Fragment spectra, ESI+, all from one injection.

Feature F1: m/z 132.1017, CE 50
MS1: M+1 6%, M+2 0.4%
132.102 (3, precursor), 86.096 (100, C5H12N+ (loss of CH2O2)), 86.060 (4), 84.045 (2), 69.070 (6, C5H9+ (loss of CH5NO2)), 68.049 (3), 58.029 (4), 57.033 (11), 56.049 (4), 44.049 (12, C2H6N+ (loss of C4H8O2)), 43.054 (2, C3H7+ (loss of C3H7NO2)), 41.039 (3, C3H5+ (loss of C3H9NO2))
-> C6H13NO2, [M+H]+: Leucine or an isomer (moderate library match). CC(C)CC(N)C(=O)O The isomer Norleucine (CCCCC(N)C(=O)O) fits about as well. Class: Organic acids and derivatives / Carboxylic acids and derivatives. Observed at 985 s.

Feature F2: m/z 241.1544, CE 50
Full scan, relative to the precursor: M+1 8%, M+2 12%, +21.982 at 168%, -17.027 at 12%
241.155 (34, precursor), 195.149 (36, C11H19N2O+ (loss of CH2O2)), 150.074 (25), 107.021 (28), 101.929 (27), 82.065 (100, C5H8N+ (loss of C7H13NO3)), 72.081 (94, C4H10N+ (loss of C8H11NO3)), 55.054 (33, C4H7+ (loss of C8H14N2O3))
-> Ion C12H21N2O3+, likely [M+H]+ of C12H20N2O3; structure open. Class: Carboxylic acids and derivatives. Observed at 986 s.

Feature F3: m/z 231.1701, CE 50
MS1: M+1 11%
154.021 (18), 133.172 (13), 86.097 (55, C5H12N+ (loss of C6H11NO3)), 84.081 (18, C5H10N+ (loss of C6H13NO3)), 74.060 (100, C3H8NO+ (loss of C8H15NO2)), 66.088 (14), 56.050 (31, C3H6N+ (loss of C8H17NO3))
-> Ion C11H23N2O3+, likely [M+H]+ of C11H22N2O3; structure open. Class: Carboxylic acids and derivatives. Observed at 986 s.

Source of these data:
Acquired on: Thermo Orbitrap Exploris 240
Run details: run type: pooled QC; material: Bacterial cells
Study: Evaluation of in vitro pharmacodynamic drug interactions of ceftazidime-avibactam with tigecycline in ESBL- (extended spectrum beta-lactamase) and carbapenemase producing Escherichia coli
